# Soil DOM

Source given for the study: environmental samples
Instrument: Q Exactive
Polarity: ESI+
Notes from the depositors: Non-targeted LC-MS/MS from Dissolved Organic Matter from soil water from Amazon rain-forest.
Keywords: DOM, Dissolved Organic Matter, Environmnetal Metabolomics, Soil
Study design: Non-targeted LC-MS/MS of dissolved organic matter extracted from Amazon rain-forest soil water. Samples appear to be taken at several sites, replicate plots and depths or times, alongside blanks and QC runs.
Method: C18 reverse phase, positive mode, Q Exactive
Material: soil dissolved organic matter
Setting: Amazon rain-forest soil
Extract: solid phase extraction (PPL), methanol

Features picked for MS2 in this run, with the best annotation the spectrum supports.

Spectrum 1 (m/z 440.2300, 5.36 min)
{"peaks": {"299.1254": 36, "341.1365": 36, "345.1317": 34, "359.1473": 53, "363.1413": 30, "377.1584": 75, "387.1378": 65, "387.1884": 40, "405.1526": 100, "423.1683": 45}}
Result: No annotation.

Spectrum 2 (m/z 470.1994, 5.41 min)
{"peaks": {"315.1214": 38, "329.1374": [36, "C19H21O5+"], "343.1159": [38, "C19H19O6+"], "371.1477": [40, "C21H23O6+ (loss of CH9NO4)"], "375.1423": [63, "C20H23O7+ (loss of C2H9NO3)"], "389.1580": [48, "C21H25O7+ (loss of CH7NO3)"], "403.1371": [100, "C21H23O8+ (loss of CH9NO2)"], "407.1743": 42, "417.1483": 61, "435.1654": 86}}
Result: C22H32NO10+; most likely C22H28O10 as [M+NH4]+. No structure assigned.

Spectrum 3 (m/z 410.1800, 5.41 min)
{"peaks": {"301.1054": [43, "C17H17O5+"], "315.1202": [38, "C18H19O5+ (loss of C2H9NO3)"], "329.1362": [39, "C19H21O5+ (loss of CH7NO3)"], "343.1158": [28, "C19H19O6+ (loss of CH9NO2)"], "347.1476": [36, "C19H23O6+ (loss of CH5NO2)"], "357.1312": [41, "C20H21O6+ (loss of 2 H2O + NH3)"], "357.1681": 30, "375.1419": [100, "C20H23O7+ (loss of H2O + NH3)"], "375.1850": 45, "393.1515": [52, "C20H25O8+ (loss of NH3)"]}}
Result: C20H28NO8+; most likely C20H24O8 as [M+NH4]+. No structure assigned.

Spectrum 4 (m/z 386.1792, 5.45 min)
{"peaks": {"277.1410": 34, "287.1259": [35, "C17H19O4+ (loss of CH9NO4)"], "291.1211": [51, "C16H19O5+ (loss of C2H9NO3)"], "305.1363": [56, "C17H21O5+ (loss of CH7NO3)"], "319.1156": [40, "C17H19O6+ (loss of CH9NO2)"], "323.1475": [48, "C17H23O6+ (loss of CH5NO2)"], "333.1316": [77, "C18H21O6+ (loss of 2 H2O + NH3)"], "333.1683": 36, "351.1419": [100, "C18H23O7+ (loss of H2O + NH3)"], "369.1533": [53, "C18H25O8+ (loss of NH3)"]}}
Result: C18H28NO8+; most likely C18H24O8 as [M+NH4]+. No structure assigned.

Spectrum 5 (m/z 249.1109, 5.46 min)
{"peaks": {"129.0693": [7, "C10H9+"], "131.0850": [11, "C10H11+"], "157.0644": [5, "C11H9O+ (loss of C3H8O3)"], "159.0798": [23, "C11H11O+ (loss of C3H6O3)"], "161.0956": [9, "C11H13O+ (loss of C3H4O3)"], "187.0745": [18, "C12H11O2+ (loss of C2H6O2)"], "189.0900": [11, "C12H13O2+ (loss of C2H4O2)"], "204.0773": [11, "C12H12O3+•"], "231.1004": [9, "C14H15O3+ (loss of H2O)"], "249.1109": [100, "C14H17O4+ precursor"]}}
Result: Composition C14H17O4+; not identified further.

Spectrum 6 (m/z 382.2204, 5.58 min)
{"peaks": {"201.1264": [19, "C14H17O+"], "245.1525": [17, "C16H21O2+"], "249.1468": [19, "C15H21O3+"], "299.1627": [26, "C19H23O3+ (loss of CH9NO3)"], "311.1613": 35, "317.1730": [32, "C19H25O4+ (loss of CH7NO2)"], "329.1729": [59, "C20H25O4+ (loss of 2 H2O + NH3)"], "335.1837": [54, "C19H27O5+ (loss of CH5NO)"], "347.1845": [27, "C20H27O5+ (loss of H2O + NH3)"], "365.1950": [100, "C20H29O6+ (loss of NH3)"]}}
Result: C20H32NO6+; most likely C20H28O6 as [M+NH4]+. No structure assigned.

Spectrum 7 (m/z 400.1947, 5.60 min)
{"peaks": {"287.1266": [37, "C17H19O4+"], "305.1368": [34, "C17H21O5+ (loss of C2H9NO3)"], "319.1148": 30, "319.1524": [44, "C18H23O5+ (loss of CH7NO3)"], "337.1262": [31, "C17H21O7+ (loss of C2H9NO)"], "337.1638": [38, "C18H25O6+ (loss of CH5NO2)"], "347.1479": [50, "C19H23O6+ (loss of 2 H2O + NH3)"], "365.1203": 46, "365.1580": [100, "C19H25O7+ (loss of H2O + NH3)"], "383.1682": [33, "C19H27O8+ (loss of NH3)"]}}
Result: C19H30NO8+; most likely C19H26O8 as [M+NH4]+. No structure assigned.

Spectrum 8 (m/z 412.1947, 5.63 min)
{"peaks": {"313.1414": [30, "C19H21O4+ (loss of CH9NO4)"], "317.1371": [31, "C18H21O5+ (loss of C2H9NO3)"], "331.1522": [60, "C19H23O5+ (loss of CH7NO3)"], "349.1300": 30, "349.1617": [34, "C19H25O6+ (loss of CH5NO2)"], "359.1469": [57, "C20H23O6+ (loss of 2 H2O + NH3)"], "377.1140": 35, "377.1583": [100, "C20H25O7+ (loss of H2O + NH3)"], "395.1301": 30, "395.1734": 55}}
Result: C20H30NO8+; most likely C20H26O8 as [M+NH4]+. No structure assigned.

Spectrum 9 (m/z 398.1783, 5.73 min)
{"peaks": {"257.1169": [30, "C16H17O3+"], "271.1311": [28, "C17H19O3+"], "303.1211": [30, "C17H19O5+ (loss of C2H9NO3)"], "317.1372": [44, "C18H21O5+ (loss of CH7NO3)"], "335.1467": [39, "C18H23O6+ (loss of CH5NO2)"], "345.1317": [41, "C19H21O6+ (loss of 2 H2O + NH3)"], "345.1686": 29, "363.1422": [100, "C19H23O7+ (loss of H2O + NH3)"], "363.1797": 40, "381.1525": [65, "C19H25O8+ (loss of NH3)"]}}
Result: C19H28NO8+; most likely C19H24O8 as [M+NH4]+. No structure assigned.

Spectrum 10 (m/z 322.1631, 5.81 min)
{"peaks": {"154.0492": [13, "C7H8NO3+"], "168.0647": [10, "C8H10NO3+"], "182.0804": [5, "C9H12NO3+"], "187.1112": [3, "C13H15O+"], "216.1006": [3, "C13H14NO2+"], "230.1169": [6, "C14H16NO2+ (loss of C3H8O3)"], "245.1394": [4, "C15H19NO2+•"], "276.1582": [13, "C16H22NO3+ (loss of CH2O2)"], "304.1530": [15, "C17H22NO4+ (loss of H2O)"], "322.1635": [100, "C17H24NO5+ precursor"]}}
Result: C17H24NO5+; most likely C17H23NO5 as [M+H]+. No structure assigned.

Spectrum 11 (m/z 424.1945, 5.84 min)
{"peaks": {"283.1316": [35, "C18H19O3+"], "325.1419": [35, "C20H21O4+ (loss of CH9NO4)"], "329.1367": [42, "C19H21O5+ (loss of C2H9NO3)"], "343.1523": [54, "C20H23O5+ (loss of CH7NO3)"], "361.1637": [45, "C20H25O6+ (loss of CH5NO2)"], "371.1453": 56, "371.1840": 29, "389.1563": [100, "C21H25O7+ (loss of H2O + NH3)"], "389.1964": 42, "407.1699": [49, "C21H27O8+ (loss of NH3)"]}}
Result: C21H30NO8+; most likely C21H26O8 as [M+NH4]+. No structure assigned.

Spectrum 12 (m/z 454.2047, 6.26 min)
{"peaks": {"313.1412": [37, "C19H21O4+"], "359.1475": [32, "C20H23O6+ (loss of C2H9NO3)"], "373.1629": [46, "C21H25O6+ (loss of CH7NO3)"], "373.2012": 29, "391.1748": [49, "C21H27O7+ (loss of CH5NO2)"], "401.1563": [36, "C22H25O7+ (loss of 2 H2O + NH3)"], "401.1956": 42, "405.1546": 31, "419.1684": [100, "C22H27O8+ (loss of H2O + NH3)"], "437.1803": [46, "C22H29O9+ (loss of NH3)"]}}
Result: C22H32NO9+; most likely C22H28O9 as [M+NH4]+. No structure assigned.

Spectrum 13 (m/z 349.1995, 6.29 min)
{"peaks": {"187.1110": [38, "C13H15O+"], "201.1267": [77, "C14H17O+"], "245.1524": [100, "C16H21O2+"], "259.1676": [37, "C17H23O2+ (loss of C3H6O3)"], "285.1834": [71, "C19H25O2+ (loss of CH2O2 + H2O)"], "301.1783": [93, "C19H25O3+ (loss of CH4O2)"], "313.1779": [84, "C20H25O3+ (loss of 2 H2O)"], "319.1888": [78, "C19H27O4+ (loss of CH2O)"], "331.1897": [44, "C20H27O4+ (loss of H2O)"], "349.1998": [48, "C20H29O5+ precursor"]}}
Result: Composition C20H29O5+; not identified further.

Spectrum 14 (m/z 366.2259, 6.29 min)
{"peaks": {"187.1112": [19, "C13H15O+"], "201.1266": [23, "C14H17O+"], "245.1529": [55, "C16H21O2+"], "285.1837": [27, "C19H25O2+ (loss of CH7NO3)"], "301.1784": [56, "C19H25O3+ (loss of CH7NO2)"], "313.1779": [53, "C20H25O3+ (loss of 2 H2O + NH3)"], "319.1886": [64, "C19H27O4+ (loss of CH5NO)"], "331.1518": 18, "331.1894": [37, "C20H27O4+ (loss of H2O + NH3)"], "349.1996": [100, "C20H29O5+ (loss of NH3)"]}}
Result: C20H32NO5+; most likely C20H28O5 as [M+NH4]+. No structure assigned.

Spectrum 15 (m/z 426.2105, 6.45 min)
{"peaks": {"285.1477": [30, "C18H21O3+"], "299.1624": [24, "C19H23O3+"], "313.1416": [30, "C19H21O4+"], "331.1521": [28, "C19H23O5+ (loss of C2H9NO3)"], "345.1683": [39, "C20H25O5+ (loss of CH7NO3)"], "363.1791": [29, "C20H27O6+ (loss of CH5NO2)"], "373.1631": [40, "C21H25O6+ (loss of 2 H2O + NH3)"], "391.1342": 25, "391.1736": [100, "C21H27O7+ (loss of H2O + NH3)"], "409.1842": [25, "C21H29O8+ (loss of NH3)"]}}
Result: C21H32NO8+; most likely C21H28O8 as [M+NH4]+. No structure assigned.

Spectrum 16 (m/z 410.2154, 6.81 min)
{"peaks": {"149.0594": [82, "C9H9O2+"], "155.1058": [100, "C9H15O2+"], "297.1468": [45, "C19H21O3+"], "315.1578": [49, "C19H23O4+ (loss of C2H9NO3)"], "329.1732": [40, "C20H25O4+ (loss of CH7NO3)"], "343.1524": [84, "C20H23O5+ (loss of CH9NO2)"], "361.1635": [75, "C20H25O6+ (loss of CH7NO)"], "375.1407": 40, "375.1797": [91, "C21H27O6+ (loss of H2O + NH3)"], "393.1532": 44}}
Result: C21H32NO7+; most likely C21H28O7 as [M+NH4]+. No structure assigned.

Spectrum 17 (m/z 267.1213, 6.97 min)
{"peaks": {"190.0980": [15, "C12H14O2+•"], "207.1007": [4, "C12H15O3+ (loss of C2H4O2)"], "221.1165": [56, "C13H17O3+ (loss of CH2O2)"], "234.0880": 8, "249.1111": [100, "C14H17O4+ (loss of H2O)"], "267.1216": [70, "C14H19O5+ precursor"]}}
Result: C14H19O5+; most likely C14H18O5 as [M+H]+. No structure assigned.

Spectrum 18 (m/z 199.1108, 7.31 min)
{"peaks": {"100.0755": 11, "121.1005": 11, "125.0023": 13, "129.0695": [18, "C10H9+ (loss of C4H6O)"], "143.0847": [10, "C11H11+ (loss of C3H4O)"], "157.0642": [10, "C11H9O+ (loss of C3H6)"], "157.1010": [14, "C12H13+ (loss of C2H2O)"], "166.0771": [14, "C13H10+•"], "181.1004": [55, "C14H13+ (loss of H2O)"], "199.1110": [100, "C14H15O+ precursor"]}}
Result: Composition C14H15O+; not identified further.

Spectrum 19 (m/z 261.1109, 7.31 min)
{"peaks": {"181.1004": [24, "C14H13+ (loss of CH4O4)"], "197.0954": [7, "C14H13O+ (loss of CH2O2 + H2O)"], "199.1109": [100, "C14H15O+ (loss of CH2O3)"], "243.1006": [11, "C15H15O3+ (loss of H2O)"]}}
Result: Composition C15H17O4+; not identified further.

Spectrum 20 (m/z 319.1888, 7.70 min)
{"peaks": {"135.0800": [33, "C9H11O+"], "175.1108": [53, "C12H15O+"], "185.1317": [29, "C14H17+"], "199.1468": [27, "C15H19+"], "201.1262": [31, "C14H17O+"], "203.1428": [32, "C14H19O+"], "245.1527": [100, "C16H21O2+ (loss of C3H6O2)"], "259.1678": [71, "C17H23O2+ (loss of C2H4O2)"], "301.1779": [71, "C19H25O3+ (loss of H2O)"], "319.1878": [69, "C19H27O4+ precursor"]}}
Result: Composition C19H27O4+; not identified further.
